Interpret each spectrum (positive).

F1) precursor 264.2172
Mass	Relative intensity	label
71.0496	12.3	C4H7O+
73.0653	20.1	C4H9O+
77.9887	7.2
93.0700	8.6	C7H9+
95.0858	8.3	C7H11+
97.0653	10.2	C6H9O+
99.0807	14.0	C6H11O+
147.1184	10.2
165.1277	16.7	C11H17O+ (C2H13NO3 lost)
177.1228	6.5
183.1382	100.0	C11H19O2+ (C2H11NO2 lost)
201.1487	65.3	C11H21O3+ (C2H9NO lost)
219.1593	10.5	C11H23O4+ (C2H7N lost)
252.9819	8.1
Best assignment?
Composition C13H30NO4+; not identified further. Estimated probability 0.91. Elutes at 2.1 min.

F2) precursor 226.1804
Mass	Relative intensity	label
55.0550	8.3
60.0450	3.9
64.9529	4.2
67.0547	25.1
69.0703	6.9
70.0654	7.0
79.0546	14.4	C6H7+
81.0702	81.3	C6H9+
83.0858	12.8	C6H11+
91.0544	13.6	C7H7+
91.8944	4.6
93.0701	37.4	C7H9+
95.0856	64.4	C7H11+
97.0650	13.3	C6H9O+
97.1013	9.4	C7H13+
99.0803	5.2	C6H11O+
100.0756	6.1	C5H10NO+
107.0857	46.3	C8H11+
109.0647	6.5
109.1013	13.7	C8H13+
111.0804	9.6	C7H11O+
121.1011	22.4	C9H13+
125.0968	5.9	C8H13O+
131.0855	35.2	C10H11+ (C3H13NO2 lost)
135.1165	6.2	C10H15+ (C3H9NO2 lost)
145.1012	8.5	C11H13+ (C2H11NO2 lost)
147.1171	16.0	C11H15+ (C2H9NO2 lost)
149.1328	16.8	C11H17+ (C2H7NO2 lost)
161.9711	4.7
163.1483	28.1	C12H19+ (CH5NO2 lost)
173.1328	100.0	C13H17+ (2 H2O + NH3 lost)
180.1758	9.7	C12H22N+ (CH2O2 lost)
191.1431	21.8	C13H19O+ (H2O + NH3 lost)
208.1697	6.5	C13H22NO+ (H2O lost)
209.1539	13.5	C13H21O2+ (NH3 lost)
226.1810	27.1	C13H24NO2+ (precursor)
Identity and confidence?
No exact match. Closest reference: Brassylic acid, O=C(O)CCCCCCCCCCCC(=O)O ([M+H-H2O]+ 227.1642), shifted by -0.9840 (+HN -O). That gives C13H24NO2+. Treat the relationship as a lead only. Elutes at 6.8 min.

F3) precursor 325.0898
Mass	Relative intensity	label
85.0292	10.7	C4H5O2+
192.0770	10.9
193.0810	9.9
325.0898	100.0	C13H18NaO8+ (precursor)
Best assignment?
C13H18NaO8+; most likely C13H18O8 as [M+Na]+. No structure assigned. This ion alone may not settle the call. Estimated probability 0.93. Elutes at 0.5 min.

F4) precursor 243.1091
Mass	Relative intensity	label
60.0452	4.5	C2H6NO+
70.0657	3.2
83.0608	2.3
84.0813	2.1
93.0451	2.8
104.1071	94.0
110.0715	100.0	C5H8N3+
122.0717	2.3
138.0666	2.6
152.0827	4.1	C7H10N3O+ (C2H5NO3 lost)
154.9784	2.0
156.0771	43.6	C6H10N3O2+ (C3H5NO2 lost)
166.0623	3.0
167.0929	5.5	C7H11N4O+ (C2H4O3 lost)
179.0928	2.4
195.0870	2.6
197.1039	4.6	C8H13N4O2+ (CH2O2 lost)
208.0720	3.1
225.0988	23.5	C9H13N4O3+ (H2O lost)
243.1094	18.2	C9H15N4O4+ (precursor)
Best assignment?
Composition C9H15N4O4+; not identified further. Estimated probability 1.00. Elutes at 0.2 min.

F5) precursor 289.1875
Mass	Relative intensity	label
57.0411	6.2
60.0562	8.2
70.0656	42.3	C4H8N+
71.0630	6.1
86.0967	74.0	C5H12N+
113.0713	46.4	C5H9N2O+
115.0867	22.4	C5H11N2O+
116.0713	6.5	C5H10NO2+
127.0390	10.6	C6H7O3+
128.0822	6.9	C5H10N3O+
128.9214	6.2
132.1022	30.8	C6H14NO2+
141.0656	21.9	C6H9N2O2+
209.1289	25.4	C11H17N2O2+ (CH8N2O2 lost)
226.1548	24.4	C11H20N3O2+ (CH5NO2 lost)
230.0820	35.5
255.1336	36.5
272.1608	100.0	C12H22N3O4+ (NH3 lost)
Annotation?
C12H25N4O4+; most likely C12H24N4O4 as [M+H]+. No structure assigned. Likely class: Carboxylic acids and derivatives. Estimated probability 0.98. Elutes at 0.5 min.
Chance of each structure for C12H24N4O4 [M+H]+: CCC(C)C(NC(=O)C(N)CCCNC(N)=O)C(=O)O (in silico), p=0.08 | CC(C)CC(NC(=O)C(N)CCCNC(N)=O)C(=O)O (in silico), p=0.05 | other, p=0.87

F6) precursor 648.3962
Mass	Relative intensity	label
55.0548	14.3	C4H7+
67.0547	6.5	C5H7+
83.0858	18.9	C6H11+
93.0698	6.8	C7H9+
97.1015	43.2	C7H13+
107.0856	13.5	C8H11+
109.1014	4.6	C8H13+
125.0962	79.5	C8H13O+
135.0804	14.1	C9H11O+
153.0912	20.1	C9H13O2+
171.1017	20.3	C9H15O3+
188.9200	5.3
189.1123	35.7	C9H17O4+
217.1448	13.5	C11H21O4+
227.1282	100.0	C12H19O4+
245.1381	7.0	C12H21O5+
309.8772	5.6
397.2227	27.3	C21H33O7+
415.2321	14.7	C21H35O8+
443.2649	26.8	C23H39O8+
Identity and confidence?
C32H58NO12+; most likely C32H54O12 as [M+NH4]+. No structure assigned. Estimated probability 0.90. Elutes at 5.4 min.

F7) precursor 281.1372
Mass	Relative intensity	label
77.9022	4.2
77.9063	3.8
81.0699	2.3	C6H9+
93.0698	2.4	C7H9+
95.0492	4.4	C6H7O+
95.0857	3.7	C7H11+
99.0444	12.5	C5H7O2+
107.0857	3.9	C8H11+
109.0647	7.3	C7H9O+
111.0806	2.7	C7H11O+
115.0749	2.8	C6H11O2+
119.0854	3.7	C9H11+
123.0803	5.7	C8H11O+
125.0598	3.2	C7H9O2+
135.0800	4.1	C9H11O+
137.0960	4.9	C9H13O+
149.0963	2.4	C10H13O+
151.0756	3.4	C9H11O2+
153.0909	3.4	C9H13O2+
159.0805	2.3	C11H11O+
161.0594	2.9	C10H9O2+
161.0950	5.2
165.0905	5.0	C10H13O2+
175.0744	2.4
177.0918	3.4	C11H13O2+
179.1071	2.6	C11H15O2+
181.0857	3.1	C10H13O3+
203.1064	2.4	C13H15O2+ (H7NaO3 lost)
205.0857	4.3
217.1225	3.2
221.1173	4.0	C13H17O3+ (H5NaO2 lost)
223.0951	2.8	C10H16NaO4+ (C3H6O lost)
246.7349	2.6
263.0908	5.8
263.1273	7.2
281.1358	100.0	C13H22NaO5+ (precursor)
Annotation?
Composition C13H22NaO5+; not identified further. This ion alone may not settle the call. Estimated probability 0.90. Elutes at 2.4 min.

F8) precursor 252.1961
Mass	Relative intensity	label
69.0706	4.1	C5H9+
105.0336	53.6	C7H5O+
136.1124	6.7	C9H14N+
138.1280	14.2	C9H16N+
150.1279	9.0	C10H16N+
179.0015	8.7
197.0127	18.3
206.1908	40.2	C14H24N+ (CH2O2 lost)
209.0650	19.3
252.1965	100.0	C15H26NO2+ (precursor)
What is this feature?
Composition C15H26NO2+; not identified further. Estimated probability 0.99. Elutes at 5.5 min.

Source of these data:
Species: Homo sapiens
Acquired on: Q Exactive
Material: skin swab
Title: Pharm vs Control Skin study
Accession: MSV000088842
